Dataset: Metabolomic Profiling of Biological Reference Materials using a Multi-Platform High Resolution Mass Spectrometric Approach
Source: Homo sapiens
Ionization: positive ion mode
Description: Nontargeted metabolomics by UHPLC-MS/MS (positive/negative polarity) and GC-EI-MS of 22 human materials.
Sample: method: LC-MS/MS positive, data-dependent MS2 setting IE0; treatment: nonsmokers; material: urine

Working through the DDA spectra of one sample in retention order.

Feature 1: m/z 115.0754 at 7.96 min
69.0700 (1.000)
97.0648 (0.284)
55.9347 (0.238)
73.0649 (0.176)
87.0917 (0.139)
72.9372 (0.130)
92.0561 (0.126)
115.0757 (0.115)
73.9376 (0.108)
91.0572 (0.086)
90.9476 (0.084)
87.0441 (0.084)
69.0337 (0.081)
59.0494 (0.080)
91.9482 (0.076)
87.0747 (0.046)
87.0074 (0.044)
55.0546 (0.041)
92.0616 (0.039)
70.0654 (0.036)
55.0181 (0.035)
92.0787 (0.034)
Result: Likely formula C6H10O2 ([M+H]+, ion C6H11O2+). Class: Lactones. (p = 0.95).
Assigned peaks: 115.0757 = C6H11O2+ (precursor) | 97.0648 = C6H9O+ (loss of H2O) | 87.0441 = C4H7O2+ (loss of C2H4) | 73.0649 = C4H9O+ (loss of C2H2O) | 69.0700 = C5H9+ (loss of CH2O2) | 69.0337 = C4H5O+ (loss of C2H6O) | 59.0494 = C3H7O+ (loss of C3H4O) | 55.0546 = C4H7+ (loss of C2H4O2)
Possible structures for C6H10O2 [M+H]+ (probability): 25% Caprolactone, O=C1CCCCCO1 | 75% none of these

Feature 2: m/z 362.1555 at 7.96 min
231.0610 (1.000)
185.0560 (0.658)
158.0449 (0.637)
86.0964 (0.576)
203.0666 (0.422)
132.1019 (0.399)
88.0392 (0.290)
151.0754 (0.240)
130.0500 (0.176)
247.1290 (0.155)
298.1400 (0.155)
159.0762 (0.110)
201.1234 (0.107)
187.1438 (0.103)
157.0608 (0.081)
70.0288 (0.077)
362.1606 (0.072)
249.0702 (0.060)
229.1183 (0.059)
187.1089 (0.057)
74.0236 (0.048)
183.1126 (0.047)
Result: Likely formula C14H23N3O8 ([M+H]+, ion C14H24N3O8+). (p = 0.98).
Assigned peaks: 298.1400 = C13H20N3O5+ (loss of CH2O2 + H2O) | 247.1290 = C10H19N2O5+ | 231.0610 = C8H11N2O6+ | 229.1183 = C10H17N2O4+ | 203.0666 = C7H11N2O5+ | 201.1234 = C9H17N2O3+ | 187.1438 = C9H19N2O2+ | 185.0560 = C7H9N2O4+ | 183.1126 = C9H15N2O2+ | 159.0762 = C6H11N2O3+ | 158.0449 = C6H8NO4+ | 157.0608 = C6H9N2O3+ | 151.0754 = C9H11O2+ | 132.1019 = C6H14NO2+ | 130.0500 = C5H8NO3+ | 88.0392 = C3H6NO2+ | 86.0964 = C5H12N+ | 74.0236 = C2H4NO2+ | 70.0288 = C3H4NO+
Possible structures for C14H23N3O8 [M+H]+ (probability): 14% Asp-Asp-Leu, CC(C)CC(NC(=O)C(CC(=O)O)NC(=O)C(N)CC(=O)O)C(=O)O | 13% Asp-Asp-Ile, CCC(C)C(NC(=O)C(CC(=O)O)NC(=O)C(N)CC(=O)O)C(=O)O | 73% none of these

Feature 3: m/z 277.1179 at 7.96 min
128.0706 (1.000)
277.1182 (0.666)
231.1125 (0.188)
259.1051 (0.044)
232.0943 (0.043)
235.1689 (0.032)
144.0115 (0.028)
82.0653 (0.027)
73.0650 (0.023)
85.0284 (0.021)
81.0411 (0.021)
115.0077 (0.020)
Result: Tentative composition C14H17N2O4+. (p = 0.78).
Assigned peaks: 277.1182 = C14H17N2O4+ (precursor) | 231.1125 = C13H15N2O2+ (loss of CH2O2) | 128.0706 = C6H10NO2+

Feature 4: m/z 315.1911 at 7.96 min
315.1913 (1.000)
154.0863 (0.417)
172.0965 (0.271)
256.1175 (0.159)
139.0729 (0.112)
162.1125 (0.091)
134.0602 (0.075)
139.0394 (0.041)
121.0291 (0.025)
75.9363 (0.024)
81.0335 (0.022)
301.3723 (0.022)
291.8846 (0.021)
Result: Composition C15H27N2O5+; not identified further. (p = 0.94).
Assigned peaks: 315.1913 = C15H27N2O5+ (precursor) | 256.1175 = C12H18NO5+ (loss of C3H9N) | 172.0965 = C8H14NO3+ | 162.1125 = C7H16NO3+ | 154.0863 = C8H12NO2+ | 139.0394 = C7H7O3+ | 134.0602 = C8H8NO+ | 121.0291 = C7H5O2+ | 81.0335 = C5H5O+

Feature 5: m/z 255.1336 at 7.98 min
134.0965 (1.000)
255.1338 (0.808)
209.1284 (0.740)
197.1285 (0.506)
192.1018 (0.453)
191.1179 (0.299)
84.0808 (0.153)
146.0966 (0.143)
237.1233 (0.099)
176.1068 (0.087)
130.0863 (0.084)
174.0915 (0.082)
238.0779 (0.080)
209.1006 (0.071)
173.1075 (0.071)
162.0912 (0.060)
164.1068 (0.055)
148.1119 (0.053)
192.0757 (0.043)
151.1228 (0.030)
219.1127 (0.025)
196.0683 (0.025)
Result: Likely formula C12H18N2O4 ([M+H]+, ion C12H19N2O4+). (p = 0.99).
Assigned peaks: 255.1338 = C12H19N2O4+ (precursor) | 237.1233 = C12H17N2O3+ (loss of H2O) | 209.1284 = C11H17N2O2+ (loss of CH2O2) | 197.1285 = C10H17N2O2+ (loss of C2H2O2) | 192.1018 = C11H14NO2+ (loss of CH5NO2) | 191.1179 = C11H15N2O+ (loss of CH2O2 + H2O) | 176.1068 = C11H14NO+ (loss of CH5NO3) | 174.0915 = C11H12NO+ (loss of CH7NO3) | 173.1075 = C11H13N2+ (loss of CH6O4) | 164.1068 = C10H14NO+ (loss of C2H5NO3) | 162.0912 = C10H12NO+ (loss of C2H7NO3) | 148.1119 = C10H14N+ | 146.0966 = C10H12N+ | 134.0965 = C9H12N+ | 130.0863 = C6H12NO2+ | 84.0808 = C5H10N+
Possible structures for C12H18N2O4 [M+H]+ (probability): 9% pyrraline, NC(CCCCn1c(C=O)ccc1CO)C(=O)O | 5% NC(CCCCn1cccc1C(=O)CO)C(=O)O (in silico) | 86% none of these

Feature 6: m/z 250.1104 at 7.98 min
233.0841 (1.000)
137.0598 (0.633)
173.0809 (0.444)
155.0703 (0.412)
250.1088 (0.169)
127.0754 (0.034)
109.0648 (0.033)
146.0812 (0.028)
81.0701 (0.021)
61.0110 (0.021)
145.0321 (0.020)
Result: Likely formula C10H16O4S ([M+NH4]+, ion C10H20NO4S+). (p = 0.92).
Assigned peaks: 250.1088 = C10H20NO4S+ (precursor) | 233.0841 = C10H17O4S+ (loss of NH3) | 173.0809 = C8H13O4+ (loss of C2H7NS) | 155.0703 = C8H11O3+ (loss of C2H9NOS) | 137.0598 = C8H9O2+

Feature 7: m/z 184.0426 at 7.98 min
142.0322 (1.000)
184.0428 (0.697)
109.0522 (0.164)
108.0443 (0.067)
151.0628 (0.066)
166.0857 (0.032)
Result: Likely formula C8H9NO2S ([M+H]+, ion C8H10NO2S+). (p = 0.91).
Assigned peaks: 184.0428 = C8H10NO2S+ (precursor) | 142.0322 = C6H8NOS+ (loss of C2H2O) | 109.0522 = C6H7NO+• | 108.0443 = C6H6NO+ (loss of C2H4OS)

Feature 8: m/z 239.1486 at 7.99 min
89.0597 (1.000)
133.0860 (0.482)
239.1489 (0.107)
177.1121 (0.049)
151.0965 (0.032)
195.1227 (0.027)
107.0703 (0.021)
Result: Composition C10H23O6+; not identified further. Possibly formed in the source. (p = 1.00).
Assigned peaks: 239.1489 = C10H23O6+ (precursor) | 177.1121 = C8H17O4+ (loss of C2H6O2) | 133.0860 = C6H13O3+ | 89.0597 = C4H9O2+

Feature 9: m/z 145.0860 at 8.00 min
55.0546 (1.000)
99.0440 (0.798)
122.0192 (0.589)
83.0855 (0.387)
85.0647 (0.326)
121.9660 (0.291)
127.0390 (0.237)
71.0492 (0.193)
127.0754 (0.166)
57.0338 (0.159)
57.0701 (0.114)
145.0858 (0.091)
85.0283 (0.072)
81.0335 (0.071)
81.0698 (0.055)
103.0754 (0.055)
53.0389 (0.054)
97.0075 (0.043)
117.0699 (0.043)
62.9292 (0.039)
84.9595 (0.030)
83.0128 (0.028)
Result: Composition C7H13O3+; not identified further. (p = 1.00).
Assigned peaks: 145.0858 = C7H13O3+ (precursor) | 127.0754 = C7H11O2+ (loss of H2O) | 103.0754 = C5H11O2+ (loss of C2H2O) | 99.0440 = C5H7O2+ (loss of C2H6O) | 85.0647 = C5H9O+ (loss of C2H4O2) | 85.0283 = C4H5O2+ (loss of C3H8O) | 83.0855 = C6H11+ (loss of CH2O3) | 81.0698 = C6H9+ (loss of CH2O2 + H2O) | 81.0335 = C5H5O+ (loss of C2H8O2) | 71.0492 = C4H7O+ (loss of C3H6O2) | 57.0701 = C4H9+ (loss of C3H4O3) | 57.0338 = C3H5O+ (loss of C4H8O2) | 55.0546 = C4H7+ (loss of C3H6O3) | 53.0389 = C4H5+ (loss of C3H8O3)

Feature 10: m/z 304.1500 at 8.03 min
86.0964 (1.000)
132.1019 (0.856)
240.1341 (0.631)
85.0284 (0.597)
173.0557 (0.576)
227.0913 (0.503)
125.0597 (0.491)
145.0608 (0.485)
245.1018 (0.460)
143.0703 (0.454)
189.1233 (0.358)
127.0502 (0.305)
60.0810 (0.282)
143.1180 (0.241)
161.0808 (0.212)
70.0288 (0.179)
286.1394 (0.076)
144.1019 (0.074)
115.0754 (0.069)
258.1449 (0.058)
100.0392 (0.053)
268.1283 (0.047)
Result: Likely formula C12H21N3O6 ([M+H]+, ion C12H22N3O6+). (p = 0.96).
Assigned peaks: 286.1394 = C12H20N3O5+ (loss of H2O) | 268.1283 = C12H18N3O4+ (loss of 2 H2O) | 258.1449 = C11H20N3O4+ (loss of CH2O2) | 245.1018 = C11H17O6+ (loss of CH5N3) | 240.1341 = C11H18N3O3+ (loss of CH2O2 + H2O) | 227.0913 = C11H15O5+ (loss of CH7N3O) | 189.1233 = C8H17N2O3+ | 173.0557 = C6H9N2O4+ | 161.0808 = C7H13O4+ | 145.0608 = C5H9N2O3+ | 144.1019 = C7H14NO2+ | 143.1180 = C7H15N2O+ | 143.0703 = C7H11O3+ | 132.1019 = C6H14NO2+ | 127.0502 = C5H7N2O2+ | 125.0597 = C7H9O2+ | 115.0754 = C6H11O2+ | 100.0392 = C4H6NO2+ | 86.0964 = C5H12N+ | 85.0284 = C4H5O2+ | 70.0288 = C3H4NO+ | 60.0810 = C3H10N+

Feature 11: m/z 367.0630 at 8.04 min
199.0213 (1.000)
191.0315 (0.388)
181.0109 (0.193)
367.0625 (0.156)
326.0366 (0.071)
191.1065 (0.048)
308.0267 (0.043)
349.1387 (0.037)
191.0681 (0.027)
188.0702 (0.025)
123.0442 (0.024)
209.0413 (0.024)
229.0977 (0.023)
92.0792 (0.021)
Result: Likely formula C14H16O10 ([M+Na]+, ion C14H16NaO10+). (p = 0.97).
Assigned peaks: 367.0625 = C14H16NaO10+ (precursor) | 199.0213 = C6H8NaO6+ | 191.0315 = C8H8NaO4+ | 181.0109 = C6H6NaO5+
Possible structures for C14H16O10 [M+Na]+ (probability): 11% Vanillic acid glucuronide, COc1cc(C(=O)OC2OC(C(=O)O)C(O)C(O)C2O)ccc1O | 6% Vanillic acid 4-O-glucuronide, COc1cc(C(=O)O)ccc1OC1OC(C(=O)O)C(O)C(O)C1O | 83% none of these

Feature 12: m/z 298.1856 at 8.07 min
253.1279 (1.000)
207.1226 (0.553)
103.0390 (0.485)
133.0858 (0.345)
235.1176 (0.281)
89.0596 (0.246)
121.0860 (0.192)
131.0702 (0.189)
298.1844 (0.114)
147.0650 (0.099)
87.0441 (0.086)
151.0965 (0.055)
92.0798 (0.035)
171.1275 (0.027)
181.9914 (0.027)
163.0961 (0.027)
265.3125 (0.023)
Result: Composition C12H28NO7+; not identified further. Class: Carboxylic acids and derivatives. (p = 1.00).
Assigned peaks: 298.1844 = C12H28NO7+ (precursor) | 253.1279 = C10H21O7+ (loss of C2H7N) | 235.1176 = C10H19O6+ (loss of C2H9NO) | 207.1226 = C9H19O5+ (loss of C3H9NO2) | 151.0965 = C6H15O4+ | 147.0650 = C6H11O4+ | 133.0858 = C6H13O3+ | 131.0702 = C6H11O3+ | 121.0860 = C5H13O3+ | 103.0390 = C4H7O3+ | 89.0596 = C4H9O2+ | 87.0441 = C4H7O2+

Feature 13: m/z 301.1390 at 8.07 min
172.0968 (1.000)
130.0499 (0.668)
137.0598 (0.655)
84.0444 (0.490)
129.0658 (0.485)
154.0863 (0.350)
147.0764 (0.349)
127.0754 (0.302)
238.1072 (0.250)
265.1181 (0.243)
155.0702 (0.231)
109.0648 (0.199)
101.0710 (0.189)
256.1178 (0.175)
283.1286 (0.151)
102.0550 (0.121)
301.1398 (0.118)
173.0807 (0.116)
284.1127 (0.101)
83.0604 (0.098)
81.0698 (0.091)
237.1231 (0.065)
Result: Likely formula C13H20N2O6 ([M+H]+, ion C13H21N2O6+). (p = 0.92).
Assigned peaks: 301.1398 = C13H21N2O6+ (precursor) | 284.1127 = C13H18NO6+ (loss of NH3) | 283.1286 = C13H19N2O5+ (loss of H2O) | 265.1181 = C13H17N2O4+ (loss of 2 H2O) | 256.1178 = C12H18NO5+ (loss of CH3NO) | 238.1072 = C12H16NO4+ (loss of CH5NO2) | 237.1231 = C12H17N2O3+ (loss of CH2O2 + H2O) | 173.0807 = C8H13O4+ | 172.0968 = C8H14NO3+ | 155.0702 = C8H11O3+ | 154.0863 = C8H12NO2+ | 147.0764 = C5H11N2O3+ | 137.0598 = C8H9O2+ | 130.0499 = C5H8NO3+ | 129.0658 = C5H9N2O2+ | 127.0754 = C7H11O2+ | 109.0648 = C7H9O+ | 102.0550 = C4H8NO2+ | 101.0710 = C4H9N2O+ | 84.0444 = C4H6NO+ | 83.0604 = C4H7N2+ | 81.0698 = C6H9+

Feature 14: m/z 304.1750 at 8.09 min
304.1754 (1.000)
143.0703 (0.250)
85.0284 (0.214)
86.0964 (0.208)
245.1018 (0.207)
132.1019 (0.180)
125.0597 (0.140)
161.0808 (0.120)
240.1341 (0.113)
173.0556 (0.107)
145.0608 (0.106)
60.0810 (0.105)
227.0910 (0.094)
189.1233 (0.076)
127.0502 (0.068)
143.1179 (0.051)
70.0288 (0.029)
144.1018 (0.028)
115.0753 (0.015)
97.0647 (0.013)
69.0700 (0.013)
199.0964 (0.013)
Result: [M+H]+ of CAR 7:1;O2, C14H25NO6 (rule-based lipid annotation).
Assigned peaks: 304.1754 = C14H26NO6+ (precursor) | 245.1018 = C11H17O6+ (loss of C3H9N) | 227.0910 = C11H15O5+ (loss of C3H11NO) | 199.0964 = C10H15O4+ | 161.0808 = C7H13O4+ | 144.1018 = C7H14NO2+ | 143.0703 = C7H11O3+ | 132.1019 = C6H14NO2+ | 125.0597 = C7H9O2+ | 115.0753 = C6H11O2+ | 97.0647 = C6H9O+ | 86.0964 = C5H12N+ | 85.0284 = C4H5O2+ | 70.0288 = C3H4NO+ | 69.0700 = C5H9+ | 60.0810 = C3H10N+

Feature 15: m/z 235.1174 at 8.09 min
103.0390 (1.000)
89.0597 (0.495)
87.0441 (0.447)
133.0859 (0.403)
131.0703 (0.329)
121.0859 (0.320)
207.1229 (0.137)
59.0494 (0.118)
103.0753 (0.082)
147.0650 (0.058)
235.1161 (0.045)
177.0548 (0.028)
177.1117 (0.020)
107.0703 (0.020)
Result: Composition C10H19O6+; not identified further. (p = 0.99) May be an in-source fragment of 12.
Assigned peaks: 235.1161 = C10H19O6+ (precursor) | 207.1229 = C9H19O5+ (loss of CO) | 147.0650 = C6H11O4+ (loss of C4H8O2) | 133.0859 = C6H13O3+ | 131.0703 = C6H11O3+ | 121.0859 = C5H13O3+ | 103.0753 = C5H11O2+ | 103.0390 = C4H7O3+ | 89.0597 = C4H9O2+ | 87.0441 = C4H7O2+ | 59.0494 = C3H7O+

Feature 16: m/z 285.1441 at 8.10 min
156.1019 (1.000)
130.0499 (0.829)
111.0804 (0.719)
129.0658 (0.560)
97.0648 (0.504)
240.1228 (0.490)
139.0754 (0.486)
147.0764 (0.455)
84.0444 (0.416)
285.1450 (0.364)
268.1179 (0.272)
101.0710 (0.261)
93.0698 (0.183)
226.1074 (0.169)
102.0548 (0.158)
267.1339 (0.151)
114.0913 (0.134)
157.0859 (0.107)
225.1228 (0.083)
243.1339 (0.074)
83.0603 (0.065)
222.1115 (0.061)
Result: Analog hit: a known compound | CCCC=CC(=O)NC(CCC(N)=O)C(=O)O | [M+H]+ | delta +42.0106 | +C2H2O. Likely C13H20N2O5, observed as [M+H]+. The scaffold is a hypothesis.
Assigned peaks: 285.1450 = C13H21N2O5+ (precursor) | 268.1179 = C13H18NO5+ (loss of NH3) | 267.1339 = C13H19N2O4+ (loss of H2O) | 243.1339 = C11H19N2O4+ (loss of C2H2O) | 240.1228 = C12H18NO4+ (loss of CH3NO) | 226.1074 = C11H16NO4+ (loss of C2H5NO) | 225.1228 = C11H17N2O3+ (loss of C2H4O2) | 222.1115 = C12H16NO3+ (loss of CH5NO2) | 156.1019 = C8H14NO2+ | 147.0764 = C5H11N2O3+ | 139.0754 = C8H11O2+ | 130.0499 = C5H8NO3+ | 129.0658 = C5H9N2O2+ | 114.0913 = C6H12NO+ | 111.0804 = C7H11O+ | 102.0548 = C4H8NO2+ | 101.0710 = C4H9N2O+ | 97.0648 = C6H9O+ | 84.0444 = C4H6NO+ | 83.0603 = C4H7N2+

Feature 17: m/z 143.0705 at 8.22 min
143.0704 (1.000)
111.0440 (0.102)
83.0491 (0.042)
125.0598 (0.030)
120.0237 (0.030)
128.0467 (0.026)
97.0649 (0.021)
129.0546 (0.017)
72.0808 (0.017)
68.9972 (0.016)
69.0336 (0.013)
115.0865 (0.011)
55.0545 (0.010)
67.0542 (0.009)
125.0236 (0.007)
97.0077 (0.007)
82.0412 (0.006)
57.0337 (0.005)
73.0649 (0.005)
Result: Likely formula C7H10O3 ([M+H]+, ion C7H11O3+). (p = 0.97).
Assigned peaks: 143.0704 = C7H11O3+ (precursor) | 129.0546 = C6H9O3+ (loss of CH2) | 125.0598 = C7H9O2+ (loss of H2O) | 111.0440 = C6H7O2+ (loss of CH4O) | 97.0649 = C6H9O+ (loss of CH2O2) | 83.0491 = C5H7O+ (loss of C2H4O2) | 73.0649 = C4H9O+ (loss of C3H2O2) | 69.0336 = C4H5O+ (loss of C3H6O2) | 68.9972 = C3HO2+ (loss of C4H10O) | 67.0542 = C5H7+ (loss of C2H4O3) | 57.0337 = C3H5O+ (loss of C4H6O2) | 55.0545 = C4H7+ (loss of C3H4O3)
Possible structures for C7H10O3 [M+H]+ (probability): 14% 4-methoxy-5,5-dimethylfuran-2-one, COC1=CC(=O)OC1(C)C | 8% 2,3-dimethoxycyclopent-2-en-1-one, COC1=C(OC)C(=O)CC1 | 6% COC1=CC(=O)OCC1C (in silico) | 3% COC1=CC(=O)C(C)(C)O1 (in silico) | 3% COC1=CC(=O)CC(C)O1 (in silico) | 66% none of these

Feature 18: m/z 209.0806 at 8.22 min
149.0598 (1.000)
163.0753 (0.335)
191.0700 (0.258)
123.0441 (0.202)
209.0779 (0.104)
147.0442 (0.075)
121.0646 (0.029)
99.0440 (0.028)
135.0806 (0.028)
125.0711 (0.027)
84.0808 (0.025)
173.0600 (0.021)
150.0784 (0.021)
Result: Composition C11H13O4+; not identified further. (p = 1.00).
Assigned peaks: 191.0700 = C11H11O3+ (loss of H2O) | 163.0753 = C10H11O2+ (loss of CH2O2) | 149.0598 = C9H9O2+ (loss of C2H4O2) | 147.0442 = C9H7O2+ (loss of C2H6O2) | 123.0441 = C7H7O2+ (loss of C4H6O2)

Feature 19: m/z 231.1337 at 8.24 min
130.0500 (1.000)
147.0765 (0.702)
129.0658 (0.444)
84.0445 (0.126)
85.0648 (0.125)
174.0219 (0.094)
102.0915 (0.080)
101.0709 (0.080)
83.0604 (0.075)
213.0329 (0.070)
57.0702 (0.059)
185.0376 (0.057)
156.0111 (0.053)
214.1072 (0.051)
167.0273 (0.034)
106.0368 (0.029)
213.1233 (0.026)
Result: Likely formula C10H18N2O4 ([M+H]+, ion C10H19N2O4+). (p = 0.94).
Assigned peaks: 214.1072 = C10H16NO4+ (loss of NH3) | 147.0765 = C5H11N2O3+ (loss of C5H8O) | 130.0500 = C5H8NO3+ | 129.0658 = C5H9N2O2+ | 102.0915 = C5H12NO+ | 101.0709 = C4H9N2O+ | 85.0648 = C5H9O+ | 84.0445 = C4H6NO+ | 83.0604 = C4H7N2+ | 57.0702 = C4H9+
Possible structures for C10H18N2O4 [M+H]+ (probability): 21% valerylglutamine, CCCCC(=O)NC(CCC(N)=O)C(=O)O | 6% isovalerylglutamine, CC(C)CC(=O)NC(CCC(N)=O)C(=O)O | 73% none of these

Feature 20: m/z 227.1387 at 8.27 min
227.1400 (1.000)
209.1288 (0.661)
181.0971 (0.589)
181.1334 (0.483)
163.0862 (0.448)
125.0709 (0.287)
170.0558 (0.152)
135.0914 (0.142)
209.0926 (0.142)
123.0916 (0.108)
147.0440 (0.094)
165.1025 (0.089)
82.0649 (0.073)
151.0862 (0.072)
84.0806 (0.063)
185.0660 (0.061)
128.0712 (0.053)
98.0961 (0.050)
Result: Likely formula C11H18N2O3 ([M+H]+, ion C11H19N2O3+). (p = 0.85).
Assigned peaks: 227.1400 = C11H19N2O3+ (precursor) | 209.1288 = C11H17N2O2+ (loss of H2O) | 181.1334 = C10H17N2O+ (loss of CH2O2) | 181.0971 = C9H13N2O2+ (loss of C2H6O) | 165.1025 = C9H13N2O+ (loss of C2H6O2) | 163.0862 = C9H11N2O+ (loss of C2H8O2) | 151.0862 = C8H11N2O+ (loss of C3H8O2) | 135.0914 = C8H11N2+ (loss of C3H8O3) | 128.0712 = C6H10NO2+ (loss of C5H9NO) | 125.0709 = C6H9N2O+ | 123.0916 = C7H11N2+ | 98.0961 = C6H12N+ | 84.0806 = C5H10N+ | 82.0649 = C5H8N+

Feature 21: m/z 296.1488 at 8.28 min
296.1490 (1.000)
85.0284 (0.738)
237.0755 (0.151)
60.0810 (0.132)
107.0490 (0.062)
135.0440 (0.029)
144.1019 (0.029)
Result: Composition C15H22NO5+; not identified further. (p = 1.00).
Assigned peaks: 296.1490 = C15H22NO5+ (precursor) | 237.0755 = C12H13O5+ (loss of C3H9N) | 107.0490 = C7H7O+ | 85.0284 = C4H5O2+ | 60.0810 = C3H10N+

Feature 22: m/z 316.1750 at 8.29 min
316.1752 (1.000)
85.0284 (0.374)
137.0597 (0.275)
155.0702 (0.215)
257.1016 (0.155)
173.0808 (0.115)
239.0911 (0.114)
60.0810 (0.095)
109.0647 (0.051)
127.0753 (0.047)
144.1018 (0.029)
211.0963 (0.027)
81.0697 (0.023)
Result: Lipid: CAR 8:2;O2 (C15H25NO6, [M+H]+).
Assigned peaks: 316.1752 = C15H26NO6+ (precursor) | 257.1016 = C12H17O6+ (loss of C3H9N) | 239.0911 = C12H15O5+ (loss of C3H11NO) | 211.0963 = C11H15O4+ | 173.0808 = C8H13O4+ | 155.0702 = C8H11O3+ | 144.1018 = C7H14NO2+ | 137.0597 = C8H9O2+ | 127.0753 = C7H11O2+ | 109.0647 = C7H9O+ | 85.0284 = C4H5O2+ | 81.0697 = C6H9+ | 60.0810 = C3H10N+

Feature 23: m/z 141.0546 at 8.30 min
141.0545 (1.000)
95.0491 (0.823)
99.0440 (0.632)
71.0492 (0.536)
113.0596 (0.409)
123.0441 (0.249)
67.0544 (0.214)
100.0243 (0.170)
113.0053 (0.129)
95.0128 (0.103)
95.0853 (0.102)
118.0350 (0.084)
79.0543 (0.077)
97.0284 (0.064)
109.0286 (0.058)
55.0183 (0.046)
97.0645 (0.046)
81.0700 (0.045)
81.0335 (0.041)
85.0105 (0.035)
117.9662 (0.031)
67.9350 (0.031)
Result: Composition C7H9O3+; not identified further. (p = 0.99).
Assigned peaks: 141.0545 = C7H9O3+ (precursor) | 123.0441 = C7H7O2+ (loss of H2O) | 113.0596 = C6H9O2+ (loss of CO) | 109.0286 = C6H5O2+ (loss of CH4O) | 99.0440 = C5H7O2+ (loss of C2H2O) | 97.0645 = C6H9O+ (loss of CO2) | 97.0284 = C5H5O2+ (loss of C2H4O) | 95.0491 = C6H7O+ (loss of CH2O2) | 95.0128 = C5H3O2+ (loss of C2H6O) | 81.0335 = C5H5O+ (loss of C2H4O2) | 79.0543 = C6H7+ (loss of CH2O3) | 71.0492 = C4H7O+ (loss of C3H2O2) | 67.0544 = C5H7+ (loss of C2H2O3) | 55.0183 = C3H3O+ (loss of C4H6O2)

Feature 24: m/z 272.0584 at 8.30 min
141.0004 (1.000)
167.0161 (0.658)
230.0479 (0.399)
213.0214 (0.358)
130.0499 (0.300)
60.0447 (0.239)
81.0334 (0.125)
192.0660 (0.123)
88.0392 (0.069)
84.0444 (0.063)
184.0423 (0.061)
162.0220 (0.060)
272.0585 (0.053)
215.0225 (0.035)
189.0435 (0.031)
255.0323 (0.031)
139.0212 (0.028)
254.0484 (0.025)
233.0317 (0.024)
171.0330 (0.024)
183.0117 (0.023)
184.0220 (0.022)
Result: C11H14NO5S+ fits the precursor and fragments; [M+H]+ of C11H13NO5S. Structure not assigned.
Assigned peaks: 272.0585 = C11H14NO5S+ (precursor) | 230.0479 = C9H12NO4S+ (loss of C2H2O) | 213.0214 = C9H9O4S+ (loss of C2H5NO) | 192.0660 = C10H10NO3+ (loss of CH4O2S) | 184.0423 = C8H10NO2S+ (loss of C3H4O3) | 167.0161 = C8H7O2S+ | 162.0220 = C5H8NO3S+ | 141.0004 = C6H5O2S+ | 130.0499 = C5H8NO3+ | 88.0392 = C3H6NO2+ | 84.0444 = C4H6NO+ | 81.0334 = C5H5O+ | 60.0447 = C2H6NO+

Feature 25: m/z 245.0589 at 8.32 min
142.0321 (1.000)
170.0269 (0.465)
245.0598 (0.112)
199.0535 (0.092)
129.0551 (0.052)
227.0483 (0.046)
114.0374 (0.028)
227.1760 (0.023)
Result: Likely formula C9H12N2O4S ([M+H]+, ion C9H13N2O4S+). (p = 0.98).
Assigned peaks: 245.0598 = C9H13N2O4S+ (precursor) | 227.0483 = C9H11N2O3S+ (loss of H2O) | 199.0535 = C8H11N2O2S+ (loss of CH2O2) | 170.0269 = C7H8NO2S+ (loss of C2H5NO2) | 142.0321 = C6H8NOS+ | 129.0551 = C6H9O3+
Possible structures for C9H12N2O4S [M+H]+ (probability): 13% O=C(O)CNC(=O)C1CSC2CCC(=O)N21 (in silico) | 6% Cc1sc(=O)n(CC(=O)NCC(=O)O)c1C | 81% none of these
